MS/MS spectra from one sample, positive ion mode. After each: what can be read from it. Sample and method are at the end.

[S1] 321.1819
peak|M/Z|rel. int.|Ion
1|83.0866|123|C6H11+
2|108.0817|688|C7H10N+
3|109.0854|41|
4|122.0976|37|
5|126.0921|318|C7H12NO+
6|134.0977|45|C9H12N+
7|136.0767|772|C8H10NO+
8|137.0800|65|
9|150.0923|999|C9H12NO+
10|151.0955|89|
11|168.1030|685|C9H14NO2+
12|169.1062|53|
13|178.0875|372|C10H12NO2+
14|179.0904|36|
15|196.0978|251|C10H14NO3+
16|197.1011|23|
17|233.1659|87|C14H21N2O+ (loss of C3H4O3)
18|261.1608|75|C15H21N2O2+ (loss of C2H4O2)
19|275.1769|73|C16H23N2O2+ (loss of CH2O2)
20|285.1595|24|
21|293.1879|24|
22|303.1714|34|
ID: Composition C17H25N2O4+; not identified further. RT = 267 s

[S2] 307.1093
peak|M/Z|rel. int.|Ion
1|83.0864|73|
2|122.0605|40|C7H8NO+
3|124.0764|105|
4|126.0917|297|
5|136.0765|675|C8H10NO+
6|137.0802|47|
7|138.0922|646|
8|139.0956|55|
9|148.0757|24|
10|152.0708|116|C8H10NO2+
11|164.0719|999|C9H10NO2+
12|165.0747|98|
13|166.0870|229|
14|167.0910|26|
15|182.0826|54|
16|261.1031|201|C17H13N2O+ (loss of CH2O2)
17|262.1040|36|
18|263.1756|37|
19|291.1703|127|
20|307.1090|57|precursor
ID: Composition C18H15N2O3+; not identified further. RT = 235 s

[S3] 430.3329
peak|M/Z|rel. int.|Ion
1|100.0767|16|C5H10NO+
2|128.0714|198|C6H10NO2+
3|129.0740|16|
4|140.1079|16|C8H14NO+
5|147.1172|9|C11H15+
6|156.1018|18|
7|159.1171|6|
8|161.1336|32|C12H17+
9|255.2118|22|C19H27+
10|256.2130|5|
11|273.2220|34|C19H29O+
12|274.2260|7|
13|412.3213|13|C27H42NO2+ (loss of H2O)
14|430.3323|999|precursor
ID: Composition C27H44NO3+; not identified further. RT = 280 s

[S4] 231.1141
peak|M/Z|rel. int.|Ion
1|117.0664|65|C4H9N2O2+
2|130.0677|62|
3|131.0031|50|
4|142.0680|57|
5|143.0732|347|C10H9N+•
6|144.0804|103|
7|146.0603|54|C9H8NO+ (loss of C4H7NO)
8|154.0670|97|C11H8N+ (loss of C2H7NO2)
9|155.0676|43|
10|156.0806|86|
11|157.0899|150|C11H11N+•
12|158.0602|41|
13|158.0965|999|C11H12N+ (loss of C2H3NO2)
14|168.0810|274|C12H10N+ (loss of CH5NO2)
15|169.0882|81|
16|170.0974|54|C12H12N+ (loss of CH3NO2)
ID: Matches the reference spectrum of Tetrahydroharman-3-carboxylic acid. Formula C13H14N2O2, ion [M+H]+, structure CC1NC(C(=O)O)Cc2c1[nH]c1ccccc21. RT = 155 s

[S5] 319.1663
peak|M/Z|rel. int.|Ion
1|106.0657|38|
2|120.0818|21|
3|124.0764|67|C7H10NO+
4|132.0814|42|C9H10N+
5|134.0607|201|C8H8NO+
6|135.0681|78|
7|136.0763|52|C8H10NO+
8|148.0766|999|C9H10NO+
9|149.0812|131|
10|150.0891|24|
11|166.0875|567|C9H12NO2+
12|167.0909|52|
13|176.0715|154|C10H10NO2+
14|177.0767|32|
15|178.0867|22|
16|194.0823|693|C10H12NO3+
17|195.0851|66|
18|231.1499|24|
19|259.1453|45|C15H19N2O2+ (loss of C2H4O2)
20|273.1601|24|
ID: Composition C17H23N2O4+; not identified further. RT = 265 s

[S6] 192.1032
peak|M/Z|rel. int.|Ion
1|106.0672|81|
2|107.0736|135|C7H9N+•
3|108.0811|192|C7H10N+ (loss of C4H4O2)
4|128.0506|140|C9H6N+ (loss of C2H8O2)
5|134.0610|269|C8H8NO+ (loss of C3H6O)
6|135.0464|41|
7|146.0597|233|
8|147.0663|72|
9|149.0847|239|C9H11NO+•
10|150.0923|346|C9H12NO+ (loss of C2H2O)
11|174.0951|44|
12|181.0709|53|
13|192.1037|999|precursor
ID: Composition C11H14NO2+; not identified further. RT = 165 s

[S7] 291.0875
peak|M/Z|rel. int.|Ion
1|111.0463|40|
2|119.0498|82|C8H7O+
3|123.0187|29|
4|123.0448|550|C7H7O2+
5|124.0474|69|
6|135.0450|31|C8H7O2+
7|137.0226|41|
8|139.0403|999|C7H7O3+
9|140.0425|83|
10|143.0511|37|
11|147.0456|263|C9H7O2+
12|148.0492|39|
13|149.0584|28|
14|161.0599|191|C10H9O2+
15|162.0651|38|
16|163.0393|31|C9H7O3+
17|165.0573|73|
18|170.0966|61|
19|177.0576|37|
20|179.0713|53|C10H11O3+
21|189.0555|63|C11H9O3+
22|207.0665|110|C11H11O4+ (loss of C4H4O2)
ID: [M+H]+, C15H14O6, Oc1cc(O)c2c(c1)OC(c1ccc(O)c(O)c1)C(O)C2, epicatechin [level 2] Ambiguous: 3`,4,4`,5,7-Pentahydroxyflavan (Oc1cc(O)c2c(c1)OC(c1ccc(O)c(O)c1)CC2O) fits too. RT = 188 s

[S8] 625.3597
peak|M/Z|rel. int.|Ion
1|289.1546|24|
2|301.1558|99|C17H21N2O3+
3|329.1498|52|C18H21N2O4+
4|343.1663|122|C19H23N2O4+
5|344.1737|296|C16H26NO7+
6|345.1772|63|
7|373.1762|39|
8|466.2344|130|C26H32N3O5+
9|467.2389|59|
10|468.2500|999|C26H34N3O5+
11|469.2536|324|
12|470.2565|57|
13|500.2742|20|
14|540.0061|35|
15|591.3175|51|
16|593.3336|809|C33H45N4O6+ (loss of CH4O)
17|594.3363|321|
18|595.3395|67|
19|622.0287|325|
20|623.0311|83|
21|625.3601|27|precursor
ID: Ion C34H49N4O7+, likely [M+H]+ of C34H48N4O7; structure open. Class: Tetrapyrroles and derivatives. RT = 277 s

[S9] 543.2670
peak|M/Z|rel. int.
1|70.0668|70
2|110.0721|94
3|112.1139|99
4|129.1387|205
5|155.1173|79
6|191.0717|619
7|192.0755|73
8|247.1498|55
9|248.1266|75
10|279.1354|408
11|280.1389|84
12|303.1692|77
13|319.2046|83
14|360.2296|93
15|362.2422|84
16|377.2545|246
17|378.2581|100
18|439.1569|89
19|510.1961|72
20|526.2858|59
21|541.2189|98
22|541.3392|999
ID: Not annotated. RT = 204 s

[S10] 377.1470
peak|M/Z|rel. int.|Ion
1|107.0499|36|
2|120.0834|30|
3|137.0575|57|C3H9N2O4+
4|144.0815|37|
5|146.0614|29|
6|152.0730|32|
7|172.0872|145|C10H10N3+
8|174.0939|28|
9|190.0933|40|
10|198.0683|33|
11|200.0818|61|
12|209.0459|49|C10H9O5+
13|216.0780|133|C11H10N3O2+
14|229.0944|32|
15|231.0853|31|
16|243.0877|999|C11H15O6+
17|244.0915|139|
18|257.1042|27|
19|359.1339|91|
20|375.1472|28|
21|375.1982|41|
22|377.1461|278|precursor
ID: C17H20N4O6, seen as [M+H]+; assigned to Riboflavin, Cc1cc2nc3c(=O)[nH]c(=O)nc-3n(CC(O)C(O)C(O)CO)c2cc1C. RT = 199 s.
Candidates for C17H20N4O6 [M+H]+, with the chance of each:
Riboflavin, Cc1cc2nc3c(=O)[nH]c(=O)nc-3n(CC(O)C(O)C(O)CO)c2cc1C (0.91)
none of these (0.09)

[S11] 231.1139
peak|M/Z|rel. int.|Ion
1|91.0574|25|
2|117.0567|25|
3|118.0666|53|C8H8N+
4|130.0652|210|C9H8N+ indolylmethyl (quinolinium)
5|141.0687|43|
6|142.0666|27|C10H8N+ (loss of C3H7NO2)
7|143.0734|410|C10H9N+•
8|144.0812|108|C10H10N+ (loss of C3H5NO2)
9|146.0605|63|C9H8NO+ (loss of C4H7NO)
10|154.0644|138|
11|155.0692|40|
12|156.0809|120|C11H10N+ (loss of C2H5NO2)
13|157.0569|21|
14|157.0888|116|C11H11N+•
15|158.0977|999|C11H12N+ (loss of C2H3NO2)
16|159.1004|77|
17|167.0724|61|
18|168.0820|295|C12H10N+ (loss of CH5NO2)
19|169.0843|56|
20|172.0759|40|
21|188.0718|42|C11H10NO2+ (loss of C2H5N)
22|196.0721|21|
ID: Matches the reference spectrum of Tetrahydroharman-3-carboxylic acid. Formula C13H14N2O2, ion [M+H]+, structure CC1NC(C(=O)O)Cc2c1[nH]c1ccccc21. RT = 156 s

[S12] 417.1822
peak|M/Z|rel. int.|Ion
1|107.0501|734|C7H7O+
2|108.0533|56|
3|130.0661|331|C9H8N+
4|131.0687|31|
5|144.0811|48|C10H10N+
6|146.0611|161|C9H8NO+
7|159.0916|24|
8|188.0718|999|C11H10NO2+
9|189.0745|121|
10|200.0714|38|
11|205.0977|35|
12|234.0917|151|C16H12NO+
13|235.0950|30|
14|236.1079|35|
15|248.1071|49|C17H14NO+
16|294.1133|538|C18H16NO3+
17|295.1171|103|
18|311.1400|27|
19|400.1568|23|
ID: Ion C25H25N2O4+, likely [M+H]+ of C25H24N2O4; structure open. RT = 261 s

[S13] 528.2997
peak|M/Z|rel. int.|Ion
1|128.0714|82|C6H10NO2+
2|255.2101|21|
3|412.3222|999|
4|413.3257|318|
5|414.3276|44|
6|430.3330|156|C27H44NO3+ (loss of H2O4S)
7|431.3355|46|
8|510.2888|703|C27H44NO6S+ (loss of H2O)
9|511.2911|215|
10|512.2908|68|
ID: Ion C27H46NO7S+, likely [M+H]+ of C27H45NO7S; structure open. RT = 249 s

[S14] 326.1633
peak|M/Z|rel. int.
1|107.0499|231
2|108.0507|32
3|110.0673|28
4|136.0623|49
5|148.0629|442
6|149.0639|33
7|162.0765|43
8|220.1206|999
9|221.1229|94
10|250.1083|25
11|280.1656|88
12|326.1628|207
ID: No annotation. RT = 125 s

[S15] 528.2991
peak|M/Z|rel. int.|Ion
1|128.0712|105|C6H10NO2+
2|147.0816|44|C10H11O+
3|161.1327|102|C12H17+
4|255.2112|251|C19H27+
5|256.2147|50|
6|353.1797|720|C19H29O4S+
7|354.1811|168|
8|355.1812|40|
9|394.3108|100|C24H42O4+•
10|395.3009|37|
11|412.3220|999|
12|413.3257|314|
13|414.3258|42|
14|430.3310|212|
15|431.3337|74|
16|481.2633|242|C26H41O6S+ (loss of CH5NO)
17|482.2687|77|
18|492.2739|86|
19|493.2711|60|
20|510.2889|839|C27H44NO6S+ (loss of H2O)
21|511.2930|247|
22|512.2905|72|
ID: Ion C27H46NO7S+, likely [M+H]+ of C27H45NO7S; structure open. RT = 250 s

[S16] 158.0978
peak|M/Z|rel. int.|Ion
1|91.0544|28|
2|115.0551|36|
3|116.0609|45|
4|117.0590|104|C8H7N+•
5|128.0538|36|
6|130.0684|52|
7|142.0639|142|
8|143.0730|999|C10H9N+•
9|144.0779|123|
10|156.0810|105|
11|158.0959|121|precursor
ID: Composition C11H12N+; not identified further. Possibly formed in the source. RT = 113 s

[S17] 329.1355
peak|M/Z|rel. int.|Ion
1|149.0722|365|C8H9N2O+
2|150.0796|305|C8H10N2O+•
3|161.0717|356|C9H9N2O+
4|163.0867|225|C9H11N2O+
5|165.0685|259|
6|176.0938|410|C7H14NO4+
7|181.0618|288|C8H9N2O3+
8|181.0970|166|
9|187.0867|277|C11H11N2O+
10|189.1038|295|C11H13N2O+
11|195.0772|220|C9H11N2O3+
12|196.0867|166|
13|205.0981|275|C11H13N2O2+
14|207.0778|460|C10H11N2O3+
15|207.1131|194|C11H15N2O2+
16|211.0722|696|C9H11N2O4+
17|233.0935|773|C12H13N2O3+ (loss of C2H8O4)
18|235.1093|220|C12H15N2O3+ (loss of C2H6O4)
19|253.1191|302|C12H17N2O4+ (loss of C2H4O3)
20|265.1204|201|C13H17N2O4+ (loss of CH2O2 + H2O)
21|279.0985|999|C13H15N2O5+ (loss of CH6O2)
22|280.1028|177|
ID: Ion C14H21N2O7+, likely [M+H]+ of C14H20N2O7; structure open. RT = 166 s.
Candidates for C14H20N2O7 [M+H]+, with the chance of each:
CC=C(NC1=C(OC)C(=NCC(=O)O)CC(O)(CO)C1)C(=O)O (0.21)
COC1=C(NC(C(=O)O)C(C)O)C=C(CO)CC1=NCC(=O)O (in silico) (0.07)
none of these (0.72)

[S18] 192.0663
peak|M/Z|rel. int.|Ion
1|104.0507|24|C7H6N+ (loss of C3H4O3)
2|118.0661|65|C8H8N+ (loss of C2H2O3)
3|128.0500|413|C9H6N+ (loss of CH2O2 + H2O)
4|129.0526|58|
5|132.0454|203|C8H6NO+ (loss of C2H4O2)
6|146.0609|999|C9H8NO+ (loss of CH2O2)
7|147.0624|79|
ID: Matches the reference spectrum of (2-oxo-2,3-dihydro-1H-indol-3-yl)acetic acid. Formula C10H9NO3, ion [M+H]+, structure O=C(O)CC1C(O)=Nc2ccccc21. Could also be 2-oxo-1,2,3,4-tetrahydroquinoline-4-carboxylic acid (O=C1CC(C(=O)O)c2ccccc2N1). RT = 176 s

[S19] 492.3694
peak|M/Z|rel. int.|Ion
1|128.0716|132|C6H10NO2+
2|184.0746|71|
3|299.2388|23|
4|474.3585|999|C29H48NO4+ (loss of H2O)
5|475.3620|365|
6|476.3647|52|
ID: Ion C29H50NO5+, likely [M+H]+ of C29H49NO5; structure open. RT = 268 s

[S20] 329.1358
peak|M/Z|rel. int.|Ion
1|149.0714|365|C8H9N2O+
2|150.0798|310|C8H10N2O+•
3|151.0867|198|C8H11N2O+
4|161.0734|344|
5|163.0865|239|
6|165.0675|276|C8H9N2O2+
7|176.0948|479|C10H12N2O+•
8|181.0629|294|C8H9N2O3+
9|187.0877|403|C11H11N2O+
10|189.1027|345|C11H13N2O+
11|195.0785|275|C9H11N2O3+
12|196.0845|262|C9H12N2O3+•
13|205.0985|310|C11H13N2O2+
14|207.0782|435|C10H11N2O3+
15|207.1143|209|C11H15N2O2+
16|211.0723|810|C9H11N2O4+
17|226.0951|245|C10H14N2O4+•
18|233.0931|830|C12H13N2O3+ (loss of C2H8O4)
19|235.1089|308|C12H15N2O3+ (loss of C2H6O4)
20|253.1194|273|C12H17N2O4+ (loss of C2H4O3)
21|265.1198|226|C13H17N2O4+ (loss of CH2O2 + H2O)
22|279.0983|999|C13H15N2O5+ (loss of CH6O2)
ID: Ion C14H21N2O7+, likely [M+H]+ of C14H20N2O7; structure open. RT = 168 s.
Candidates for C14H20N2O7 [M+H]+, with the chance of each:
CC=C(NC1=C(OC)C(=NCC(=O)O)CC(O)(CO)C1)C(=O)O (0.21)
COC1=C(NC(C(=O)O)C(C)O)C=C(CO)CC1=NCC(=O)O (in silico) (0.07)
none of these (0.72)

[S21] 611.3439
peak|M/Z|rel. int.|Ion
1|180.1033|27|
2|194.0825|31|
3|289.1557|23|
4|301.1558|90|C17H21N2O3+
5|329.1511|52|C18H21N2O4+
6|331.1649|21|
7|343.1670|147|C19H23N2O4+
8|344.1740|329|C16H26NO7+
9|345.1764|63|
10|466.2343|33|
11|467.2430|29|
12|468.2506|999|C26H34N3O5+
13|469.2539|322|
14|470.2577|57|
15|486.2609|39|
16|593.3341|695|C33H45N4O6+ (loss of H2O)
17|594.3373|287|
18|595.3407|52|
19|611.3433|85|precursor
ID: Ion C33H47N4O7+, likely [M+H]+ of C33H46N4O7; structure open. RT = 269 s.
Candidates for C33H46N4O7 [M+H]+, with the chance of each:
CCC1C(C=C2NC(Cc3[nH]c(CC4NC(=O)C(C(C)O)=C4C)c(C)c3CCC(=O)O)=C(CCC(=O)O)C2C)NC(=O)C1C (0.06)
CC=C1C(O)NC(Cc2[nH]c(C=c3[nH]c(=C(O)C4NC(=O)C(C)C4CC)c(C)c3CCC(=O)O)c(CCC(=O)O)c2C)C1C (0.06)
none of these (0.88)

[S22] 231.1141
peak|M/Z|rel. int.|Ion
1|117.0601|27|
2|118.0647|45|
3|130.0654|195|C9H8N+ indolylmethyl (quinolinium)
4|131.0684|22|
5|141.0696|20|
6|142.0644|28|
7|143.0736|436|C10H9N+•
8|144.0797|108|
9|146.0598|110|
10|154.0659|114|C11H8N+ (loss of C2H7NO2)
11|155.0691|25|
12|156.0812|126|C11H10N+ (loss of C2H5NO2)
13|157.0887|126|C11H11N+•
14|158.0976|999|C11H12N+ (loss of C2H3NO2)
15|159.1005|97|
16|167.0739|48|
17|168.0819|289|C12H10N+ (loss of CH5NO2)
18|169.0860|59|
19|170.0917|21|
20|188.0715|40|C11H10NO2+ (loss of C2H5N)
21|196.0780|28|C13H10NO+ (loss of H2O + NH3)
22|214.0859|24|
ID: Level 2: Tetrahydroharman-3-carboxylic acid | C13H14N2O2 | [M+H]+ | CC1NC(C(=O)O)Cc2c1[nH]c1ccccc21. RT = 158 s

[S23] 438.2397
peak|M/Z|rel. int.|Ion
1|155.1190|239|C8H15N2O+
2|172.1454|87|C8H18N3O+
3|180.1021|56|
4|225.0929|92|C15H13O2+
5|250.0872|47|
6|251.0720|168|C16H11O3+
7|252.0746|55|
8|265.0872|55|C17H13O3+
9|293.0824|190|C18H13O4+
10|308.1323|53|
11|338.1750|56|
12|339.1737|63|C20H23N2O3+ (loss of C5H9NO)
13|350.1413|85|C21H20NO4+ (loss of C4H12N2)
14|351.1724|55|
15|363.1708|64|C22H23N2O3+ (loss of C3H9NO)
16|364.1588|47|
17|366.1754|47|
18|420.2299|76|C25H30N3O3+ (loss of H2O)
19|421.2133|606|C25H29N2O4+ (loss of NH3)
20|422.2188|172|
21|423.2285|65|
22|438.2396|999|precursor
ID: Tentative: Lunarine (C25H31N3O4, [M+H]+), O=C1CCC23C=CC(=O)NCCCCNCCCNC(=O)C=Cc4ccc(c2c4)OC3C1, or a close isomer. RT = 214 s

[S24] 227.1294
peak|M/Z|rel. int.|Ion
1|79.0551|79|C6H7+
2|91.0548|83|C7H7+
3|93.0700|80|C7H9+
4|105.0703|124|C8H9+
5|107.0857|177|C8H11+
6|119.0864|177|C9H11+
7|121.0673|44|
8|121.1025|999|C9H13+
9|122.1064|70|
10|131.0872|235|C10H11+ (loss of C2H8O4)
11|135.0974|43|
12|135.1186|231|C10H15+ (loss of C2H4O4)
13|145.1030|314|C11H13+ (loss of CH6O4)
14|147.0831|37|
15|148.0737|37|
16|149.0610|34|
17|149.0968|376|C10H13O+ (loss of C2H6O3)
18|163.1121|497|C11H15O+ (loss of CH2O2 + H2O)
19|164.1162|35|
20|167.1078|55|C10H15O2+ (loss of C2H4O2)
21|191.1077|62|C12H15O2+ (loss of 2 H2O)
22|213.0423|52|
ID: Ion C12H19O4+, likely [M+H]+ of C12H18O4; structure open. RT = 207 s.
Candidates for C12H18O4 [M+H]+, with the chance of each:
12-hydroxyjasmonic acid, O=C(O)CC1CCC(=O)C1CC=CCCO (0.16)
5-[4-(5-oxooxolan-2-yl)butyl]oxolan-2-one, O=C1CCC(CCCCC2CCC(=O)O2)O1 (0.10)
3-(2-oxo-1-oxaspiro[4.5]decan-4-yl)propanoic acid, O=C(O)CCC1CC(=O)OC12CCCCC2 (0.03)
none of these (0.71)

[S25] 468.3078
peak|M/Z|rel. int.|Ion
1|95.0616|23|C5H7N2+
2|109.1015|18|C8H13+
3|110.0721|277|C5H8N3+
4|111.0748|19|
5|112.0872|19|C5H10N3+
6|155.1073|17|C9H15O2+
7|156.0776|302|C6H10N3O2+
8|157.0825|32|
9|168.1026|13|C9H14NO2+
10|180.1030|122|C10H14NO2+
11|277.2164|17|
12|303.1718|18|
13|328.1157|15|
14|346.1288|20|
15|347.1577|14|
16|404.2948|13|C23H38N3O3+ (loss of CH2O2 + H2O)
17|422.3034|263|C23H40N3O4+ (loss of CH2O2)
18|423.3021|82|
19|424.3129|44|
20|425.3204|15|
21|450.2967|19|C24H40N3O5+ (loss of H2O)
22|468.3076|999|precursor
ID: Ion C24H42N3O6+, likely [M+H]+ of C24H41N3O6; structure open. RT = 274 s

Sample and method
Source given for the study: food metagenome
Acquired on: maXis
Preparation in this study: Standard ethanol extraction of food; C18 reversed-phase UHPLC, Bruker maXis Impact, positive polarity LC-MS/MS.
Method: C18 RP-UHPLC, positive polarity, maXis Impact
Material: food
Extract: ethanol
Data set: GFOP - Food - Plate9 complex
Tags: Global FoodOmics, GFOP, food, complex, metabolome, microbiome
